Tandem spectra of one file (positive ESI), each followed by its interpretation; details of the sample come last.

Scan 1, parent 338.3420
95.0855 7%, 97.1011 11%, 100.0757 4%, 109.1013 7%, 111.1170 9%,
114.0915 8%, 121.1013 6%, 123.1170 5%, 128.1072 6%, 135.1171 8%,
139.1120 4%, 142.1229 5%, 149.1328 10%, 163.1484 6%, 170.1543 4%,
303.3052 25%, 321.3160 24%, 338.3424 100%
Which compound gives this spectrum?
Lipid FA 22:1 amide (C22H43NO, [M+H]+), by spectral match. Elutes at 14.2 min.
Peaks: 338.3424 = precursor; 321.3160 = C22H41O+; 303.3052 = C22H39+; 170.1543 = C10H20NO+; 163.1484 = C12H19+; 149.1328 = C11H17+; 142.1229 = C8H16NO+; 139.1120 = C9H15O+; 135.1171 = C10H15+; 128.1072 = C7H14NO+; 123.1170 = C9H15+; 121.1013 = C9H13+; 114.0915 = C6H12NO+; 111.1170 = C8H15+; 109.1013 = C8H13+; 97.1011 = C7H13+

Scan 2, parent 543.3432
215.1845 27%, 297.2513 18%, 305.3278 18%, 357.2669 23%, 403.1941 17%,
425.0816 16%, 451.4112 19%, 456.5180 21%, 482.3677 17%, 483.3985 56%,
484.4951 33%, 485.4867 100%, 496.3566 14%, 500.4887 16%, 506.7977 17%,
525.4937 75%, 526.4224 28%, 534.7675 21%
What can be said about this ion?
No confident match or formula. Elutes at 7.6 min.

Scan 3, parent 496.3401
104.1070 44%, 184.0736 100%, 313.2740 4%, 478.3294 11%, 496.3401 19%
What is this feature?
lysophosphatidylcholine; LPC 16:0; C24H50NO7P; [M+H]+. Elutes at 7.9 min.
Peaks: 496.3401 = precursor; 478.3294 = C24H49NO6P+; 184.0736 = C5H15NO4P+; 104.1070 = C5H14NO+

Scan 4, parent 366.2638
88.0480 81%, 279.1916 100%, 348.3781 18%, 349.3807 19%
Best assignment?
No annotation. Elutes at 6.2 min.

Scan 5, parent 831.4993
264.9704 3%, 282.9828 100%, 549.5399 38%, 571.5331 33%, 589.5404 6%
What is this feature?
No annotation. Elutes at 15.1 min.

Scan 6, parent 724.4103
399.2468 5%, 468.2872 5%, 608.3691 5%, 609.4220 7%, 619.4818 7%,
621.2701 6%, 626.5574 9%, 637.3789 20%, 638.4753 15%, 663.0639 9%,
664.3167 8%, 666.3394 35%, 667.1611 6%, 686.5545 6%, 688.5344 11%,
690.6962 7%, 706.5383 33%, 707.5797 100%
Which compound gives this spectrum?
No confident match or formula. Elutes at 8.1 min.

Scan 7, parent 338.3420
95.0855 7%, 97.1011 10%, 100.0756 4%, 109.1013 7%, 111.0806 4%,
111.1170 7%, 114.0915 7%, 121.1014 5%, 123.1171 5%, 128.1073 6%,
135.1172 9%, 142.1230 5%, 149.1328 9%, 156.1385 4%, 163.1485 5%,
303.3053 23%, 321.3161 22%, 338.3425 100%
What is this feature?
[M+H]+ of FA 22:1 amide, C22H43NO; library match, given at the level the spectrum supports. Double-bond position and branching are not determined. Elutes at 14.1 min.
Peaks: 338.3425 = precursor; 321.3161 = C22H41O+; 303.3053 = C22H39+; 163.1485 = C12H19+; 156.1385 = C9H18NO+; 149.1328 = C11H17+; 142.1230 = C8H16NO+; 135.1172 = C10H15+; 128.1073 = C7H14NO+; 123.1171 = C9H15+; 121.1014 = C9H13+; 114.0915 = C6H12NO+; 111.1170 = C8H15+; 109.1013 = C8H13+; 97.1011 = C7H13+

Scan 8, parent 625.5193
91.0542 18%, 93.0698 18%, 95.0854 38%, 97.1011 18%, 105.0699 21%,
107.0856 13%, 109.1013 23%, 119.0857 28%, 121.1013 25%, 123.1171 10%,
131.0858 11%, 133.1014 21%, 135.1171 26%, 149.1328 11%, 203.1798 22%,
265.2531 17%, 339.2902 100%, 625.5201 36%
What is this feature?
C41H69O4+; most likely C41H70O5 as [M+H-H2O]+. No structure assigned. Estimated probability 0.98. Elutes at 15.9 min.
Peaks: 625.5201 = precursor; 339.2902 = C21H39O3+; 265.2531 = C18H33O+; 203.1798 = C15H23+; 149.1328 = C11H17+; 135.1171 = C10H15+; 133.1014 = C10H13+; 131.0858 = C10H11+; 123.1171 = C9H15+; 121.1013 = C9H13+; 119.0857 = C9H11+; 109.1013 = C8H13+; 107.0856 = C8H11+; 105.0699 = C8H9+; 97.1011 = C7H13+; 95.0854 = C7H11+; 93.0698 = C7H9+; 91.0542 = C7H7+

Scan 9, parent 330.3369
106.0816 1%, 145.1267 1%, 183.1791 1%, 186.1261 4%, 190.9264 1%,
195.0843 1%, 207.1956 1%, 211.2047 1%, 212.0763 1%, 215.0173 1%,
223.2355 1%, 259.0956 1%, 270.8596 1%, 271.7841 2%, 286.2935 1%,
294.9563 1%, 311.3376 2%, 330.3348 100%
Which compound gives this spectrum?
No annotation. Elutes at 11.9 min.

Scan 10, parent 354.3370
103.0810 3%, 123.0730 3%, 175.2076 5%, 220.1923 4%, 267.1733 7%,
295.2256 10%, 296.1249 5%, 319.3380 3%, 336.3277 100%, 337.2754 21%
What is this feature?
Ion formula C22H44NO2+; adduct and structure open. Estimated probability 0.96. Elutes at 8.8 min.
Peaks: 336.3277 = C22H42NO+

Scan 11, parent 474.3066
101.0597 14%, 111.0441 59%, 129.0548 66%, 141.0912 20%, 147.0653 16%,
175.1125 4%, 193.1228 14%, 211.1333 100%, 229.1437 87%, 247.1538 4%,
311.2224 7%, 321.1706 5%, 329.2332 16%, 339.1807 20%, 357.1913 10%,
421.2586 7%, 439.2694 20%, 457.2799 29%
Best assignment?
Ion formula C24H44NO8+; adduct and structure open. Estimated probability 0.97. Elutes at 5.1 min.
Peaks: 457.2799 = C24H41O8+; 439.2694 = C24H39O7+; 421.2586 = C24H37O6+; 357.1913 = C18H29O7+; 329.2332 = C18H33O5+; 311.2224 = C18H31O4+; 247.1538 = C12H23O5+; 229.1437 = C12H21O4+; 211.1333 = C12H19O3+; 193.1228 = C12H17O2+; 175.1125 = C12H15O+; 147.0653 = C6H11O4+; 141.0912 = C8H13O2+; 129.0548 = C6H9O3+; 111.0441 = C6H7O2+; 101.0597 = C5H9O2+

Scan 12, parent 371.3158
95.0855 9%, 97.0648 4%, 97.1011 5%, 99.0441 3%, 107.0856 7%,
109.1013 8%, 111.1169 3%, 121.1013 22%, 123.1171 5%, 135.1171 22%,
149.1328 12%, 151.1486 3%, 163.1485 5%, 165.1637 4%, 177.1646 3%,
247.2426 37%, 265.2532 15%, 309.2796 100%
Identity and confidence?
C22H43O4+; most likely C22H42O4 as [M+H]+. No structure assigned. Estimated probability 1.00. Elutes at 10.9 min.
Peaks: 309.2796 = C20H37O2+; 265.2532 = C18H33O+; 163.1485 = C12H19+; 149.1328 = C11H17+; 135.1171 = C10H15+; 123.1171 = C9H15+; 121.1013 = C9H13+; 109.1013 = C8H13+; 107.0856 = C8H11+; 97.1011 = C7H13+; 97.0648 = C6H9O+; 95.0855 = C7H11+
Ranked candidates for C22H42O4 [M+H]+: 2-(2-hydroxyethoxy)ethyl (Z)-octadec-9-enoate, CCCCCCCCC=CCCCCCCCC(=O)OCCOCCO 0.48; not listed 0.52

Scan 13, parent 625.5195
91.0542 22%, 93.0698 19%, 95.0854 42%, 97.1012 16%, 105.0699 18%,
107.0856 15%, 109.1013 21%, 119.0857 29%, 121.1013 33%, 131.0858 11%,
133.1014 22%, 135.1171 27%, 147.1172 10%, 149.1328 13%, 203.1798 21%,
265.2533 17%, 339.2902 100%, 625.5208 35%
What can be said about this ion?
C41H69O4+; most likely C41H70O5 as [M+H-H2O]+. No structure assigned. Estimated probability 0.98. Elutes at 15.7 min.
Peaks: 625.5208 = precursor; 339.2902 = C21H39O3+; 265.2533 = C18H33O+; 203.1798 = C15H23+; 149.1328 = C11H17+; 147.1172 = C11H15+; 135.1171 = C10H15+; 133.1014 = C10H13+; 131.0858 = C10H11+; 121.1013 = C9H13+; 119.0857 = C9H11+; 109.1013 = C8H13+; 107.0856 = C8H11+; 105.0699 = C8H9+; 97.1012 = C7H13+; 95.0854 = C7H11+; 93.0698 = C7H9+; 91.0542 = C7H7+

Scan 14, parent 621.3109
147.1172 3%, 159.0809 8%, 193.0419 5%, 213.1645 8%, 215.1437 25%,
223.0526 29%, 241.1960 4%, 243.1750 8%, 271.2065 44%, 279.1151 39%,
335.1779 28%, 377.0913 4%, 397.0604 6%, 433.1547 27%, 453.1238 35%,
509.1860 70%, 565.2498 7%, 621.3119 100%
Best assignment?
C33H51O7P2+; most likely C33H50O7P2 as [M+H]+. No structure assigned. Estimated probability 0.96. Elutes at 12.4 min.
Peaks: 621.3119 = precursor; 565.2498 = C29H43O7P2+; 509.1860 = C25H35O7P2+; 453.1238 = C21H27O7P2+; 433.1547 = C19H31O7P2+; 397.0604 = C17H19O7P2+; 377.0913 = C15H23O7P2+; 335.1779 = C19H28O3P+; 279.1151 = C15H20O3P+; 271.2065 = C19H27O+; 243.1750 = C17H23O+; 241.1960 = C18H25+; 223.0526 = C11H12O3P+; 215.1437 = C15H19O+; 213.1645 = C16H21+; 159.0809 = C11H11O+; 147.1172 = C11H15+
Ranked candidates for C33H50O7P2 [M+H]+: CC(C)(C)c1ccc(OP2OCC3(CO2)COP(=O)(Oc2ccc(C(C)(C)C)cc2C(C)(C)C)OC3)c(C(C)(C)C)c1 0.30; CC(C)(C)c1ccc(OP2(=O)OCC3(CO2)COP(=O)(c2ccc(C(C)(C)C)cc2C(C)(C)C)OC3)c(C(C)(C)C)c1 (in silico) 0.04; not listed 0.66

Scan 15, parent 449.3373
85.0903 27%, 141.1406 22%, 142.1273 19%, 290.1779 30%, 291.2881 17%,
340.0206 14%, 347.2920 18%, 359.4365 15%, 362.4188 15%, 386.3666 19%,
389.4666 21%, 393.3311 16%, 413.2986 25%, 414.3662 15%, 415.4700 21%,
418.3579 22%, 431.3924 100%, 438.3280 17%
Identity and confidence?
No annotation. Elutes at 13.8 min.

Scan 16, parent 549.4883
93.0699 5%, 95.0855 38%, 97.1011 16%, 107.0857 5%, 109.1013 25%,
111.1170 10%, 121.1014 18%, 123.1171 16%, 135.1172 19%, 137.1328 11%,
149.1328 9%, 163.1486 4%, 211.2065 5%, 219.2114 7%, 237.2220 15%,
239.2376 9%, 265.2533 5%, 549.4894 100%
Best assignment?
Ion formula C35H65O4+; adduct and structure open. Estimated probability 0.99. Elutes at 15.0 min.
Peaks: 549.4894 = precursor; 265.2533 = C18H33O+; 239.2376 = C16H31O+; 237.2220 = C16H29O+; 219.2114 = C16H27+; 211.2065 = C14H27O+; 163.1486 = C12H19+; 149.1328 = C11H17+; 137.1328 = C10H17+; 135.1172 = C10H15+; 123.1171 = C9H15+; 121.1014 = C9H13+; 111.1170 = C8H15+; 109.1013 = C8H13+; 107.0857 = C8H11+; 97.1011 = C7H13+; 95.0855 = C7H11+; 93.0699 = C7H9+

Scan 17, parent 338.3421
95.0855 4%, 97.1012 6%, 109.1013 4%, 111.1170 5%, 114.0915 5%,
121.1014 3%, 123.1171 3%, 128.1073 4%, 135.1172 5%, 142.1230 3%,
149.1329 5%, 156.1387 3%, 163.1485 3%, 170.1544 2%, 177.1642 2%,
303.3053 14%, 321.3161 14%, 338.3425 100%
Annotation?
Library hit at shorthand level: FA 22:1 amide | C22H43NO | [M+H]+. Elutes at 13.9 min.
Peaks: 338.3425 = precursor; 321.3161 = C22H41O+; 303.3053 = C22H39+; 177.1642 = C13H21+; 170.1544 = C10H20NO+; 163.1485 = C12H19+; 156.1387 = C9H18NO+; 149.1329 = C11H17+; 142.1230 = C8H16NO+; 135.1172 = C10H15+; 128.1073 = C7H14NO+; 123.1171 = C9H15+; 121.1014 = C9H13+; 114.0915 = C6H12NO+; 111.1170 = C8H15+; 109.1013 = C8H13+; 97.1012 = C7H13+

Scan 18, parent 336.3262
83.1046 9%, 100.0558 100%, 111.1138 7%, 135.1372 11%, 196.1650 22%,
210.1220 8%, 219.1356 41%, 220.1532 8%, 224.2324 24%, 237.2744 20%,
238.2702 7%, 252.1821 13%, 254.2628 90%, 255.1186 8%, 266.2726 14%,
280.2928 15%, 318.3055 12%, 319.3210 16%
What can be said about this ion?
No annotation. Elutes at 10.9 min.

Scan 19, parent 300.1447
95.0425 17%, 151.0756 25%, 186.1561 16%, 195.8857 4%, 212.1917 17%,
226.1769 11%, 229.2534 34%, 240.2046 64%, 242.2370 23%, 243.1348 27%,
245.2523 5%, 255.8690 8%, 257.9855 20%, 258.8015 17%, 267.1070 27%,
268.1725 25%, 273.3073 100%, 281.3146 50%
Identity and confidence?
Unknown. Elutes at 11.1 min.

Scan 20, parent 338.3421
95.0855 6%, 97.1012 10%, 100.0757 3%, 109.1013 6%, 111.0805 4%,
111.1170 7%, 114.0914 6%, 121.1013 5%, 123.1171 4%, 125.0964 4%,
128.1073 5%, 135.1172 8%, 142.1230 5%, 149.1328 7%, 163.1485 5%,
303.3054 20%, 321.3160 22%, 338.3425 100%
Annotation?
C22H43NO, seen as [M+H]+: FA 22:1 amide. Elutes at 14.4 min.
Peaks: 338.3425 = precursor; 321.3160 = C22H41O+; 303.3054 = C22H39+; 163.1485 = C12H19+; 149.1328 = C11H17+; 142.1230 = C8H16NO+; 135.1172 = C10H15+; 128.1073 = C7H14NO+; 123.1171 = C9H15+; 121.1013 = C9H13+; 114.0914 = C6H12NO+; 111.1170 = C8H15+; 109.1013 = C8H13+; 97.1012 = C7H13+

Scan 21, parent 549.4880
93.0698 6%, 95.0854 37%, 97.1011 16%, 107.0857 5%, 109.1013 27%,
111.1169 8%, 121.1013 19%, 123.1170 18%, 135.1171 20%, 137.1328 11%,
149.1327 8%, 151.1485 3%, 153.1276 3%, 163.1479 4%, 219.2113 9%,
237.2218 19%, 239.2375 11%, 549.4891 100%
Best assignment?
C35H65O4+; most likely C35H66O5 as [M+H-H2O]+. No structure assigned. Likely class: Glycerolipids. Estimated probability 0.92. Elutes at 15.1 min.
Peaks: 549.4891 = precursor; 239.2375 = C16H31O+; 237.2218 = C16H29O+; 219.2113 = C16H27+; 163.1479 = C12H19+; 153.1276 = C10H17O+; 151.1485 = C11H19+; 149.1327 = C11H17+; 137.1328 = C10H17+; 135.1171 = C10H15+; 123.1170 = C9H15+; 121.1013 = C9H13+; 111.1169 = C8H15+; 109.1013 = C8H13+; 107.0857 = C8H11+; 97.1011 = C7H13+; 95.0854 = C7H11+; 93.0698 = C7H9+

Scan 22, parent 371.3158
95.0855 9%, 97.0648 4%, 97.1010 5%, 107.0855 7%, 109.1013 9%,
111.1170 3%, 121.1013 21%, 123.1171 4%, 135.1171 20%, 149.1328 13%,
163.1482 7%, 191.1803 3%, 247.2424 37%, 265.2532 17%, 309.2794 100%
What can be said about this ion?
C22H43O4+; most likely C22H42O4 as [M+H]+. No structure assigned. Estimated probability 1.00. Elutes at 11.2 min.
Peaks: 309.2794 = C20H37O2+; 265.2532 = C18H33O+; 163.1482 = C12H19+; 149.1328 = C11H17+; 135.1171 = C10H15+; 121.1013 = C9H13+; 109.1013 = C8H13+; 107.0855 = C8H11+; 97.1010 = C7H13+; 95.0855 = C7H11+
Ranked candidates for C22H42O4 [M+H]+: 2-(2-hydroxyethoxy)ethyl (Z)-octadec-9-enoate, CCCCCCCCC=CCCCCCCCC(=O)OCCOCCO 0.48; not listed 0.52

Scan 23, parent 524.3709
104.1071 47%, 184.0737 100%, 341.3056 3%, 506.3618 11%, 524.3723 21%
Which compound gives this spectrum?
Lipid: LPC 18:0 (C26H54NO7P, [M+H]+). The spectrum gives chain length, not branching or attachment site. Elutes at 9.5 min.
Peaks: 524.3723 = precursor; 506.3618 = C26H53NO6P+; 184.0737 = C5H15NO4P+; 104.1071 = C5H14NO+

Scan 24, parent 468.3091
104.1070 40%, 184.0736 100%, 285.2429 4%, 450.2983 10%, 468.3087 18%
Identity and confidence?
Fragments are those of a lysophosphatidylcholine. Mass fits LPC 14:0, C22H46NO7P, as [M+H]+. Branching and the place of the chain on the backbone are not determined. Elutes at 6.4 min.
Peaks: 468.3087 = precursor; 450.2983 = C22H45NO6P+; 285.2429 = C17H33O3+; 184.0736 = C5H15NO4P+; 104.1070 = C5H14NO+

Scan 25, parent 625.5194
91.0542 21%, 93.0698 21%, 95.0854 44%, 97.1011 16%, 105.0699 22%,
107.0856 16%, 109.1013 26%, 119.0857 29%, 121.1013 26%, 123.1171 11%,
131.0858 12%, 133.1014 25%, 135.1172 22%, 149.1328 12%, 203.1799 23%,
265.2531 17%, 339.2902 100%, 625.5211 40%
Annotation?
C41H69O4+; most likely C41H70O5 as [M+H-H2O]+. No structure assigned. Estimated probability 0.98. Elutes at 15.4 min.
Peaks: 625.5211 = precursor; 339.2902 = C21H39O3+; 265.2531 = C18H33O+; 203.1799 = C15H23+; 149.1328 = C11H17+; 135.1172 = C10H15+; 133.1014 = C10H13+; 131.0858 = C10H11+; 123.1171 = C9H15+; 121.1013 = C9H13+; 119.0857 = C9H11+; 109.1013 = C8H13+; 107.0856 = C8H11+; 105.0699 = C8H9+; 97.1011 = C7H13+; 95.0854 = C7H11+; 93.0698 = C7H9+; 91.0542 = C7H7+

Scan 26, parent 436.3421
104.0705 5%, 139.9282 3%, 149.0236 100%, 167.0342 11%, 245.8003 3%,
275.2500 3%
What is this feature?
Ion formula C26H46NO4+; adduct and structure open. Estimated probability 0.94. Elutes at 11.9 min.
Peaks: 167.0342 = C8H7O4+; 149.0236 = C8H5O3+
Ranked candidates for C26H42O4 [M+NH4]+: Dinonyl phthalate, CCCCCCCCCOC(=O)c1ccccc1C(=O)OCCCCCCCCC 0.16; 2-octadecoxycarbonylbenzoic acid, CCCCCCCCCCCCCCCCCCOC(=O)c1ccccc1C(=O)O 0.08; 2-(16-methylheptadecan-7-yloxycarbonyl)benzoic acid, CCCCCCC(CCCCCCCCC(C)C)OC(=O)c1ccccc1C(=O)O 0.06; Octyl decyl phthalate, CCCCCCCCCCOC(=O)c1ccccc1C(=O)OCCCCCCCC 0.05; 2-(2-methylheptadecan-4-yloxycarbonyl)benzoic acid, CCCCCCCCCCCCCC(CC(C)C)OC(=O)c1ccccc1C(=O)O 0.04; not listed 0.61

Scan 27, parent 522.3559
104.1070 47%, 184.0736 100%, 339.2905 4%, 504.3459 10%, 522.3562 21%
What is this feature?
Level 3: LPC 18:1 | C26H52NO7P | [M+H]+. Double-bond position and branching are not determined. Elutes at 8.0 min.
Peaks: 522.3562 = precursor; 504.3459 = C26H51NO6P+; 184.0736 = C5H15NO4P+; 104.1070 = C5H14NO+

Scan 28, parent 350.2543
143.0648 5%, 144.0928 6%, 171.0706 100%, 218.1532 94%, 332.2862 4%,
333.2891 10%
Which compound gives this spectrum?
Unknown. Elutes at 7.0 min.

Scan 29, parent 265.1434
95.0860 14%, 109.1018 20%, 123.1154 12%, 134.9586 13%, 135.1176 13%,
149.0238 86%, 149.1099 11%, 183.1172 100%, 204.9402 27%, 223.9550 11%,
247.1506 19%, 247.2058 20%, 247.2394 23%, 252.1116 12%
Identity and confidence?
C15H21O4+; most likely C15H20O4 as [M+H]+. No structure assigned. Estimated probability 0.93. Elutes at 6.3 min.
Peaks: 183.1172 = C14H15+; 149.0238 = C8H5O3+; 135.1176 = C10H15+; 109.1018 = C8H13+; 95.0860 = C7H11+

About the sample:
Source: Homo sapiens
Acquired on: LTQ Orbitrap Velos
Material: cultured cells (lipid extract)
Genotype: ZIKV NS4B expression
Method: positive ion mode lipidomics, LC-MS/MS
Strain: HEK293T cell line
Title: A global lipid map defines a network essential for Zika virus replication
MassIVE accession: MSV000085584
